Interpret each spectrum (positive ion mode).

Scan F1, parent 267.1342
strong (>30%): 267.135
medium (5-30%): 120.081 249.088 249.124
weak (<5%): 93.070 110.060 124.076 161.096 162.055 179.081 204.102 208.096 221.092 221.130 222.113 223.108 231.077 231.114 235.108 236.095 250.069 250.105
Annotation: The ion is C13H19N2O4+. It comes off at 1.3 min.
Annotated peaks: 267.135 = C13H19N2O4+ precursor; 249.124 = C13H17N2O3+ (loss of H2O); 235.108 = C12H15N2O3+ (loss of CH4O); 223.108 = C11H15N2O3+ (loss of C2H4O); 222.113 = C12H16NO3+ (loss of CH3NO); 221.092 = C11H13N2O3+ (loss of C2H6O); 208.096 = C11H14NO3+ (loss of C2H5NO); 204.102 = C12H14NO2+ (loss of CH5NO2); 179.081 = C9H11N2O2+ (loss of C4H8O2); 162.055 = C9H8NO2+; 161.096 = C11H13O+; 124.076 = C7H10NO+; 120.081 = C8H10N+; 110.060 = C6H8NO+; 93.070 = C7H9+

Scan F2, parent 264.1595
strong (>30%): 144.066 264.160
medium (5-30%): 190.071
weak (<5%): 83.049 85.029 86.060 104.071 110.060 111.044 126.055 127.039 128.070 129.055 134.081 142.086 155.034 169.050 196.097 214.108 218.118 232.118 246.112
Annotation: The ion is C15H22NO3+. It comes off at 1.3 min.
Annotated peaks: 264.160 = C15H22NO3+ precursor; 218.118 = C13H16NO2+ (loss of C2H6O); 144.066 = C6H10NO3+; 128.070 = C6H10NO2+; 111.044 = C6H7O2+; 110.060 = C6H8NO+; 104.071 = C4H10NO2+; 85.029 = C4H5O2+; 83.049 = C5H7O+

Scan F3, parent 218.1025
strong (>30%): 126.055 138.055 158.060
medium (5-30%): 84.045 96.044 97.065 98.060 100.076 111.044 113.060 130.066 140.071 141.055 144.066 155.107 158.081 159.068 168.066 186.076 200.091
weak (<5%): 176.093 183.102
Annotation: The ion is C9H16NO5+. It comes off at 1.4 min.
Annotated peaks: 200.091 = C9H14NO4+ (loss of H2O); 186.076 = C8H12NO4+ (loss of CH4O); 168.066 = C8H10NO3+ (loss of CH6O2); 158.081 = C7H12NO3+ (loss of C2H4O2); 144.066 = C6H10NO3+ (loss of C3H6O2); 141.055 = C7H9O3+ (loss of C2H7NO2); 140.071 = C7H10NO2+ (loss of C2H6O3); 138.055 = C7H8NO2+ (loss of C2H8O3); 126.055 = C6H8NO2+ (loss of C3H8O3); 113.060 = C6H9O2+; 111.044 = C6H7O2+; 100.076 = C5H10NO+; 98.060 = C5H8NO+; 97.065 = C6H9O+; 96.044 = C5H6NO+; 84.045 = C4H6NO+

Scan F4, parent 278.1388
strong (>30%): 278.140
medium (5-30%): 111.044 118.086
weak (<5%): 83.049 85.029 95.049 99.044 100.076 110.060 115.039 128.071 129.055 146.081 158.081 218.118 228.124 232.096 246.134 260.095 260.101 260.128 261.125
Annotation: The ion is C15H20NO4+. It comes off at 1.4 min.
Annotated peaks: 278.140 = C15H20NO4+ precursor; 260.128 = C15H18NO3+ (loss of H2O); 228.124 = C11H18NO4+ (loss of C4H2); 218.118 = C13H16NO2+ (loss of C2H4O2); 158.081 = C7H12NO3+; 146.081 = C6H12NO3+; 129.055 = C6H9O3+; 128.071 = C6H10NO2+; 118.086 = C5H12NO2+; 115.039 = C5H7O3+; 111.044 = C6H7O2+; 110.060 = C6H8NO+; 100.076 = C5H10NO+; 99.044 = C5H7O2+; 95.049 = C6H7O+; 85.029 = C4H5O2+; 83.049 = C5H7O+

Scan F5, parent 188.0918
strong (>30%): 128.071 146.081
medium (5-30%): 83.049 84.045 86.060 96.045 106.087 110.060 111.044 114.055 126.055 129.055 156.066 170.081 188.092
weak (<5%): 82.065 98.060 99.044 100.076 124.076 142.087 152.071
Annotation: The ion is C8H14NO4+. Likely class: Organooxygen compounds. It comes off at 1.4 min.
Annotated peaks: 188.092 = C8H14NO4+ precursor; 170.081 = C8H12NO3+ (loss of H2O); 156.066 = C7H10NO3+ (loss of CH4O); 152.071 = C8H10NO2+ (loss of 2 H2O); 146.081 = C6H12NO3+ (loss of C2H2O); 142.087 = C7H12NO2+ (loss of CH2O2); 129.055 = C6H9O3+ (loss of C2H5NO); 128.071 = C6H10NO2+ (loss of C2H4O2); 126.055 = C6H8NO2+ (loss of C2H6O2); 114.055 = C5H8NO2+ (loss of C3H6O2); 111.044 = C6H7O2+ (loss of C2H7NO2); 110.060 = C6H8NO+ (loss of C2H6O3); 106.087 = C4H12NO2+ (loss of C4H2O2); 100.076 = C5H10NO+ (loss of C3H4O3); 96.045 = C5H6NO+ (loss of C3H8O3); 86.060 = C4H8NO+; 84.045 = C4H6NO+; 83.049 = C5H7O+; 82.065 = C5H8N+

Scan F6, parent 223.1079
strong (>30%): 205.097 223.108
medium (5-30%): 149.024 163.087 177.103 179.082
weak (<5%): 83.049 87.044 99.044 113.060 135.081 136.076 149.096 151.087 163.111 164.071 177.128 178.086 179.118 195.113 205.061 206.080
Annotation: The ion is C11H15N2O3+. It comes off at 1.4 min.
Annotated peaks: 223.108 = C11H15N2O3+ precursor; 205.097 = C11H13N2O2+ (loss of H2O); 179.118 = C10H15N2O+ (loss of CO2); 179.082 = C9H11N2O2+ (loss of C2H4O); 178.086 = C10H12NO2+ (loss of CH3NO); 177.103 = C10H13N2O+ (loss of CH2O2); 164.071 = C9H10NO2+ (loss of C2H5NO); 163.087 = C9H11N2O+ (loss of C2H4O2); 151.087 = C8H11N2O+ (loss of C3H4O2); 149.096 = C10H13O+ (loss of CH2N2O2); 149.024 = C8H5O3+ (loss of C3H10N2); 136.076 = C8H10NO+ (loss of C3H5NO2); 135.081 = C9H11O+ (loss of C2H4N2O2); 99.044 = C5H7O2+; 87.044 = C4H7O2+; 83.049 = C5H7O+

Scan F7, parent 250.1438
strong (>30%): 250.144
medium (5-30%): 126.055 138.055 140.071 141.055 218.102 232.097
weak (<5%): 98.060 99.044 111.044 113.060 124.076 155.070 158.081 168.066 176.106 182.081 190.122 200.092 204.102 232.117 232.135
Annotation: The ion is C14H20NO3+. It comes off at 1.4 min.
Annotated peaks: 250.144 = C14H20NO3+ precursor; 204.102 = C12H14NO2+ (loss of C2H6O); 182.081 = C9H12NO3+ (loss of C5H8); 176.106 = C11H14NO+ (loss of C3H6O2); 168.066 = C8H10NO3+ (loss of C6H10); 158.081 = C7H12NO3+ (loss of C7H8); 155.070 = C8H11O3+ (loss of C6H9N); 141.055 = C7H9O3+; 140.071 = C7H10NO2+; 138.055 = C7H8NO2+; 126.055 = C6H8NO2+; 124.076 = C7H10NO+; 113.060 = C6H9O2+; 111.044 = C6H7O2+; 99.044 = C5H7O2+; 98.060 = C5H8NO+

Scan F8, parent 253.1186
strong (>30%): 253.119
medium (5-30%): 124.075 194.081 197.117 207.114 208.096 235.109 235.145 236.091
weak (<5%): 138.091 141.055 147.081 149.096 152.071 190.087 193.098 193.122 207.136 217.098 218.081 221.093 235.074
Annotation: The ion is C12H17N2O4+. It comes off at 1.4 min.
Annotated peaks: 253.119 = C12H17N2O4+ precursor; 235.109 = C12H15N2O3+ (loss of H2O); 221.093 = C11H13N2O3+ (loss of CH4O); 218.081 = C12H12NO3+ (loss of H2O + NH3); 217.098 = C12H13N2O2+ (loss of 2 H2O); 208.096 = C11H14NO3+ (loss of CH3NO); 197.117 = C11H17O3+ (loss of CN2O); 194.081 = C10H12NO3+ (loss of C2H5NO); 193.098 = C10H13N2O2+ (loss of C2H4O2); 190.087 = C11H12NO2+ (loss of CH5NO2); 152.071 = C8H10NO2+; 149.096 = C10H13O+; 147.081 = C10H11O+; 141.055 = C7H9O3+; 138.091 = C8H12NO+; 124.075 = C7H10NO+

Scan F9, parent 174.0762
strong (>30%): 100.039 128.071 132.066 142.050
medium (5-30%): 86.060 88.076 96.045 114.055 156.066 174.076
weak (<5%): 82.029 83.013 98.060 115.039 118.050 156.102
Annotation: The ion is C7H12NO4+. It comes off at 1.5 min.
Annotated peaks: 174.076 = C7H12NO4+ precursor; 156.066 = C7H10NO3+ (loss of H2O); 142.050 = C6H8NO3+ (loss of CH4O); 132.066 = C5H10NO3+ (loss of C2H2O); 128.071 = C6H10NO2+ (loss of CH2O2); 114.055 = C5H8NO2+ (loss of C2H4O2); 100.039 = C4H6NO2+ (loss of C3H6O2); 96.045 = C5H6NO+ (loss of C2H6O3); 88.076 = C4H10NO+ (loss of C3H2O3); 86.060 = C4H8NO+ (loss of C3H4O3)

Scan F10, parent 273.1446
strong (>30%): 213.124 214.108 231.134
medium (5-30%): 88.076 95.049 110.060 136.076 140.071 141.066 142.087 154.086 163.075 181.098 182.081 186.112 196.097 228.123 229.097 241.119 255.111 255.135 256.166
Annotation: The ion is C12H21N2O5+. It comes off at 1.7 min.
Annotated peaks: 241.119 = C11H17N2O4+ (loss of CH4O); 231.134 = C10H19N2O4+ (loss of C2H2O); 228.123 = C11H18NO4+ (loss of CH3NO); 214.108 = C10H16NO4+ (loss of C2H5NO); 213.124 = C10H17N2O3+ (loss of C2H4O2); 196.097 = C10H14NO3+ (loss of C2H7NO2); 186.112 = C9H16NO3+ (loss of C3H5NO2); 182.081 = C9H12NO3+ (loss of C3H9NO2); 181.098 = C9H13N2O2+ (loss of C3H8O3); 163.075 = C10H11O2+; 154.086 = C8H12NO2+; 142.087 = C7H12NO2+; 141.066 = C6H9N2O2+; 140.071 = C7H10NO2+; 136.076 = C8H10NO+; 110.060 = C6H8NO+; 95.049 = C6H7O+; 88.076 = C4H10NO+

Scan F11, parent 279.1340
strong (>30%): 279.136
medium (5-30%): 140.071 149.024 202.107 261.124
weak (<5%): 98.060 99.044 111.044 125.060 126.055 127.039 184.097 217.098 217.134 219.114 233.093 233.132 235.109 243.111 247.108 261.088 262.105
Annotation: The ion is C14H19N2O4+. It comes off at 1.7 min.
Annotated peaks: 279.136 = C14H19N2O4+ precursor; 261.124 = C14H17N2O3+ (loss of H2O); 247.108 = C13H15N2O3+ (loss of CH4O); 235.109 = C12H15N2O3+ (loss of C2H4O); 233.093 = C12H13N2O3+ (loss of C2H6O); 219.114 = C12H15N2O2+ (loss of C2H4O2); 217.134 = C13H17N2O+ (loss of CH2O3); 217.098 = C12H13N2O2+ (loss of C2H6O2); 202.107 = C9H16NO4+ (loss of C5H3N); 184.097 = C9H14NO3+ (loss of C5H5NO); 149.024 = C8H5O3+; 140.071 = C7H10NO2+; 127.039 = C6H7O3+; 126.055 = C6H8NO2+; 125.060 = C7H9O2+; 111.044 = C6H7O2+; 99.044 = C5H7O2+; 98.060 = C5H8NO+

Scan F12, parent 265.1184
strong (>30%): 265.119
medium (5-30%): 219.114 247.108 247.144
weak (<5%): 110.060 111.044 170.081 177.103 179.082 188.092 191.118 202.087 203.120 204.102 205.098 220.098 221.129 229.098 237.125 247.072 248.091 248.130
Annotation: The ion is C13H17N2O4+. It comes off at 1.7 min.
Annotated peaks: 265.119 = C13H17N2O4+ precursor; 247.108 = C13H15N2O3+ (loss of H2O); 229.098 = C13H13N2O2+ (loss of 2 H2O); 221.129 = C12H17N2O2+ (loss of CO2); 220.098 = C12H14NO3+ (loss of CH3NO); 205.098 = C11H13N2O2+ (loss of C2H4O2); 204.102 = C12H14NO2+ (loss of CH3NO2); 202.087 = C12H12NO2+ (loss of CH5NO2); 191.118 = C11H15N2O+ (loss of C2H2O3); 188.092 = C8H14NO4+ (loss of C5H3N); 179.082 = C9H11N2O2+ (loss of C4H6O2); 177.103 = C10H13N2O+ (loss of C3H4O3); 170.081 = C8H12NO3+ (loss of C5H5NO); 111.044 = C6H7O2+; 110.060 = C6H8NO+

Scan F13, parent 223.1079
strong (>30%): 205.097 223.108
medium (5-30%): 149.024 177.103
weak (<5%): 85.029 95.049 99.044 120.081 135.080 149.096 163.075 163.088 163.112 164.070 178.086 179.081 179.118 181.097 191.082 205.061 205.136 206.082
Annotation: The ion is C11H15N2O3+. It comes off at 1.7 min.
Annotated peaks: 223.108 = C11H15N2O3+ precursor; 206.082 = C11H12NO3+ (loss of NH3); 205.097 = C11H13N2O2+ (loss of H2O); 191.082 = C10H11N2O2+ (loss of CH4O); 181.097 = C9H13N2O2+ (loss of C2H2O); 179.118 = C10H15N2O+ (loss of CO2); 179.081 = C9H11N2O2+ (loss of C2H4O); 178.086 = C10H12NO2+ (loss of CH3NO); 177.103 = C10H13N2O+ (loss of CH2O2); 164.070 = C9H10NO2+ (loss of C2H5NO); 163.088 = C9H11N2O+ (loss of C2H4O2); 163.075 = C10H11O2+ (loss of CH4N2O); 149.096 = C10H13O+ (loss of CH2N2O2); 149.024 = C8H5O3+ (loss of C3H10N2); 135.080 = C9H11O+ (loss of C2H4N2O2); 120.081 = C8H10N+; 99.044 = C5H7O2+; 95.049 = C6H7O+; 85.029 = C4H5O2+

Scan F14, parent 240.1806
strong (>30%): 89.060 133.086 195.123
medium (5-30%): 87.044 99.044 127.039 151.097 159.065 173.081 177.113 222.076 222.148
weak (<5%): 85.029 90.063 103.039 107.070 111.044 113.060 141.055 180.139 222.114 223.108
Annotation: Likely formula C10H22O5 ([M+NH4]+, ion C10H26NO5+). Likely class: Organooxygen compounds. It comes off at 1.8 min.
Annotated peaks: 195.123 = C8H19O5+ (loss of C2H7N); 177.113 = C8H17O4+ (loss of C2H9NO); 151.097 = C6H15O4+ (loss of C4H11NO); 107.070 = C4H11O3+; 103.039 = C4H7O3+; 99.044 = C5H7O2+; 89.060 = C4H9O2+; 87.044 = C4H7O2+
Possible structures for C10H22O5 [M+NH4]+ (probability): 3,6,9,12-Tetraoxatetradecan-1-ol, CCOCCOCCOCCOCCO (0.43); none of these (0.57)

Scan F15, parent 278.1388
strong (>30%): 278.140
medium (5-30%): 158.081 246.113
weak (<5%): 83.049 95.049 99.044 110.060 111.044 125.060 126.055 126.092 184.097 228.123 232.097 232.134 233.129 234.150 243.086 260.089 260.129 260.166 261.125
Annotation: The ion is C15H20NO4+. It comes off at 1.8 min.
Annotated peaks: 278.140 = C15H20NO4+ precursor; 260.129 = C15H18NO3+ (loss of H2O); 246.113 = C14H16NO3+ (loss of CH4O); 234.150 = C14H20NO2+ (loss of CO2); 232.134 = C14H18NO2+ (loss of CH2O2); 232.097 = C13H14NO3+ (loss of C2H6O); 228.123 = C11H18NO4+ (loss of C4H2); 184.097 = C9H14NO3+ (loss of C6H6O); 158.081 = C7H12NO3+; 126.092 = C7H12NO+; 126.055 = C6H8NO2+; 125.060 = C7H9O2+; 111.044 = C6H7O2+; 110.060 = C6H8NO+; 99.044 = C5H7O2+; 95.049 = C6H7O+; 83.049 = C5H7O+

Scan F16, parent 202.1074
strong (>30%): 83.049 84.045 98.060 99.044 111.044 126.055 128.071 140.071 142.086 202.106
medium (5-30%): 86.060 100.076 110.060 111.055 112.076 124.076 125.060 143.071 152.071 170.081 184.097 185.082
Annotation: The ion is C9H16NO4+. It comes off at 1.8 min.
Annotated peaks: 202.106 = C9H16NO4+ precursor; 184.097 = C9H14NO3+ (loss of H2O); 170.081 = C8H12NO3+ (loss of CH4O); 152.071 = C8H10NO2+ (loss of CH6O2); 143.071 = C7H11O3+ (loss of C2H5NO); 142.086 = C7H12NO2+ (loss of C2H4O2); 140.071 = C7H10NO2+ (loss of C2H6O2); 128.071 = C6H10NO2+ (loss of C3H6O2); 126.055 = C6H8NO2+ (loss of C3H8O2); 125.060 = C7H9O2+ (loss of C2H7NO2); 124.076 = C7H10NO+ (loss of C2H6O3); 112.076 = C6H10NO+ (loss of C3H6O3); 111.044 = C6H7O2+ (loss of C3H9NO2); 110.060 = C6H8NO+ (loss of C3H8O3); 100.076 = C5H10NO+; 99.044 = C5H7O2+; 98.060 = C5H8NO+; 86.060 = C4H8NO+; 84.045 = C4H6NO+; 83.049 = C5H7O+

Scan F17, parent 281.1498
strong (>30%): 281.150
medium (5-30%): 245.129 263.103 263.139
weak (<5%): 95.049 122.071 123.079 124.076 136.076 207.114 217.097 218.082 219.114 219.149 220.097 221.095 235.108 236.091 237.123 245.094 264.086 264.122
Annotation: The ion is C14H21N2O4+. It comes off at 1.8 min.
Annotated peaks: 281.150 = C14H21N2O4+ precursor; 263.139 = C14H19N2O3+ (loss of H2O); 245.129 = C14H17N2O2+ (loss of 2 H2O); 237.123 = C12H17N2O3+ (loss of C2H4O); 235.108 = C12H15N2O3+ (loss of C2H6O); 220.097 = C12H14NO3+ (loss of C2H7NO); 219.149 = C13H19N2O+ (loss of CH2O3); 219.114 = C12H15N2O2+ (loss of C2H6O2); 218.082 = C12H12NO3+ (loss of C2H9NO); 217.097 = C12H13N2O2+ (loss of C2H8O2); 136.076 = C8H10NO+; 124.076 = C7H10NO+; 95.049 = C6H7O+
Possible structures for C14H20N2O4 [M+H]+ (probability): NCCCC(NC(Cc1ccccc1)C(=O)O)C(=O)O (0.15); 2,5-bis(propylamino)terephthalic acid, CCCNc1cc(C(=O)O)c(NCCC)cc1C(=O)O (0.09); none of these (0.76)

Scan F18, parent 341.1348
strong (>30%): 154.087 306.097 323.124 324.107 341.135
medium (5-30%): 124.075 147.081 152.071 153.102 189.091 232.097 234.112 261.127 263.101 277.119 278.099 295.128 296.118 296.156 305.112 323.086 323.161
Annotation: The ion is C15H21N2O7+. It comes off at 1.9 min.
Annotated peaks: 341.135 = C15H21N2O7+ precursor; 323.124 = C15H19N2O6+ (loss of H2O); 306.097 = C15H16NO6+ (loss of H2O + NH3); 295.128 = C14H19N2O5+ (loss of CH2O2); 277.119 = C14H17N2O4+ (loss of CH2O2 + H2O); 234.112 = C13H16NO3+; 232.097 = C13H14NO3+; 189.091 = C12H13O2+; 154.087 = C8H12NO2+; 153.102 = C8H13N2O+; 152.071 = C8H10NO2+; 147.081 = C10H11O+; 124.075 = C7H10NO+

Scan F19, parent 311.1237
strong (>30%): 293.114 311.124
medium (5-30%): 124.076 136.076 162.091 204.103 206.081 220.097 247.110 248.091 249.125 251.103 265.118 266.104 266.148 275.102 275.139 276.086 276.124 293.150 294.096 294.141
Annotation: The ion is C14H19N2O6+. It comes off at 1.9 min.
Annotated peaks: 311.124 = C14H19N2O6+ precursor; 293.114 = C14H17N2O5+ (loss of H2O); 275.102 = C14H15N2O4+ (loss of 2 H2O); 265.118 = C13H17N2O4+ (loss of CH2O2); 251.103 = C12H15N2O4+ (loss of C2H4O2); 249.125 = C13H17N2O3+ (loss of CH2O3); 248.091 = C13H14NO4+ (loss of CH5NO2); 220.097 = C12H14NO3+ (loss of C2H5NO3); 206.081 = C11H12NO3+; 204.103 = C12H14NO2+; 162.091 = C10H12NO+; 136.076 = C8H10NO+; 124.076 = C7H10NO+

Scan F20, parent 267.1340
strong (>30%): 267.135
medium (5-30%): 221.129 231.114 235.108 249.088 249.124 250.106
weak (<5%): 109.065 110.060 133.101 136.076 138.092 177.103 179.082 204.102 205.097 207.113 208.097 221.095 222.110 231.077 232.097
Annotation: The ion is C13H19N2O4+. It comes off at 1.9 min.
Annotated peaks: 267.135 = C13H19N2O4+ precursor; 249.124 = C13H17N2O3+ (loss of H2O); 235.108 = C12H15N2O3+ (loss of CH4O); 232.097 = C13H14NO3+ (loss of H2O + NH3); 231.114 = C13H15N2O2+ (loss of 2 H2O); 221.129 = C12H17N2O2+ (loss of CH2O2); 208.097 = C11H14NO3+ (loss of C2H5NO); 207.113 = C11H15N2O2+ (loss of C2H4O2); 205.097 = C11H13N2O2+ (loss of C2H6O2); 204.102 = C12H14NO2+ (loss of CH5NO2); 179.082 = C9H11N2O2+ (loss of C4H8O2); 177.103 = C10H13N2O+ (loss of C3H6O3); 138.092 = C8H12NO+; 136.076 = C8H10NO+; 133.101 = C10H13+; 110.060 = C6H8NO+; 109.065 = C7H9O+

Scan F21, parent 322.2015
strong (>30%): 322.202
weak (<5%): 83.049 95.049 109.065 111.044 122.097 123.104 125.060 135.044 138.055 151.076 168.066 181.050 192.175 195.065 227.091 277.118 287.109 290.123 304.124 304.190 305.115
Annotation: The ion is C18H28NO4+. It comes off at 1.9 min.
Annotated peaks: 322.202 = C18H28NO4+ precursor; 195.065 = C10H11O4+; 192.175 = C13H22N+; 181.050 = C9H9O4+; 168.066 = C8H10NO3+; 151.076 = C9H11O2+; 138.055 = C7H8NO2+; 135.044 = C8H7O2+; 125.060 = C7H9O2+; 122.097 = C8H12N+; 111.044 = C6H7O2+; 109.065 = C7H9O+; 95.049 = C6H7O+; 83.049 = C5H7O+

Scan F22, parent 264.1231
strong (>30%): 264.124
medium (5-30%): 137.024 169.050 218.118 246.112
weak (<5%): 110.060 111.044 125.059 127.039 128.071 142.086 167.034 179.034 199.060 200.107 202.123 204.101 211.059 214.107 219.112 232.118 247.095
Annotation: The ion is C14H18NO4+. It comes off at 2.0 min.
Annotated peaks: 264.124 = C14H18NO4+ precursor; 246.112 = C14H16NO3+ (loss of H2O); 218.118 = C13H16NO2+ (loss of CH2O2); 214.107 = C10H16NO4+ (loss of C4H2); 204.101 = C12H14NO2+ (loss of C2H4O2); 202.123 = C13H16NO+ (loss of CH2O3); 200.107 = C13H14NO+ (loss of CH2O2 + H2O); 179.034 = C9H7O4+ (loss of C5H11N); 169.050 = C8H9O4+ (loss of C6H9N); 167.034 = C8H7O4+ (loss of C6H11N); 142.086 = C7H12NO2+; 137.024 = C7H5O3+; 128.071 = C6H10NO2+; 127.039 = C6H7O3+; 125.059 = C7H9O2+; 111.044 = C6H7O2+; 110.060 = C6H8NO+

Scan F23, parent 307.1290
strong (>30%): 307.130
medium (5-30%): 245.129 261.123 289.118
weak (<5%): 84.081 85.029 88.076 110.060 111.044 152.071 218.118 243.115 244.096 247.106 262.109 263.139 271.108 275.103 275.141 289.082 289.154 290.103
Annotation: The ion is C15H19N2O5+. It comes off at 2.0 min.
Annotated peaks: 307.130 = C15H19N2O5+ precursor; 290.103 = C15H16NO5+ (loss of NH3); 289.118 = C15H17N2O4+ (loss of H2O); 275.103 = C14H15N2O4+ (loss of CH4O); 271.108 = C15H15N2O3+ (loss of 2 H2O); 263.139 = C14H19N2O3+ (loss of CO2); 261.123 = C14H17N2O3+ (loss of CH2O2); 245.129 = C14H17N2O2+ (loss of CH2O3); 244.096 = C14H14NO3+ (loss of CH5NO2); 218.118 = C13H16NO2+ (loss of C2H3NO3); 152.071 = C8H10NO2+; 111.044 = C6H7O2+; 110.060 = C6H8NO+; 88.076 = C4H10NO+; 85.029 = C4H5O2+; 84.081 = C5H10N+

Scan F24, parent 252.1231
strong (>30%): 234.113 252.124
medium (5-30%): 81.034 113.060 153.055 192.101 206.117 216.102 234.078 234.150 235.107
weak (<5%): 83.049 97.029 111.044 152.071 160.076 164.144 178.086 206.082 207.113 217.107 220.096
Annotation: Likely formula C13H17NO4 ([M+H]+, ion C13H18NO4+). It comes off at 2.1 min.
Annotated peaks: 252.124 = C13H18NO4+ precursor; 234.113 = C13H16NO3+ (loss of H2O); 216.102 = C13H14NO2+ (loss of 2 H2O); 206.117 = C12H16NO2+ (loss of CH2O2); 178.086 = C10H12NO2+ (loss of C3H6O2); 164.144 = C11H18N+ (loss of C2O4); 153.055 = C8H9O3+ (loss of C5H9NO); 152.071 = C8H10NO2+; 113.060 = C6H9O2+; 81.034 = C5H5O+

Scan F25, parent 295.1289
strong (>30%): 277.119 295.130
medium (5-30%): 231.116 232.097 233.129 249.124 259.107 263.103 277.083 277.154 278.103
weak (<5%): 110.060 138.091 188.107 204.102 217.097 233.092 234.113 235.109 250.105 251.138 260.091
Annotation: The ion is C14H19N2O5+. It comes off at 2.1 min.
Annotated peaks: 295.130 = C14H19N2O5+ precursor; 278.103 = C14H16NO5+ (loss of NH3); 277.119 = C14H17N2O4+ (loss of H2O); 263.103 = C13H15N2O4+ (loss of CH4O); 259.107 = C14H15N2O3+ (loss of 2 H2O); 251.138 = C13H19N2O3+ (loss of CO2); 249.124 = C13H17N2O3+ (loss of CH2O2); 235.109 = C12H15N2O3+ (loss of C2H4O2); 234.113 = C13H16NO3+ (loss of CH3NO2); 233.129 = C13H17N2O2+ (loss of CH2O3); 233.092 = C12H13N2O3+ (loss of C2H6O2); 232.097 = C13H14NO3+ (loss of CH5NO2); 217.097 = C12H13N2O2+ (loss of C2H6O3); 204.102 = C12H14NO2+ (loss of C2H5NO3); 188.107 = C12H14NO+; 138.091 = C8H12NO+; 110.060 = C6H8NO+

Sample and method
Source given for the study: Ocean Environmental Samples
Instrument: Q Exactive
Sample metadata: method: Q Exactive
Dataset: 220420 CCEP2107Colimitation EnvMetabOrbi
Tags: Ocean
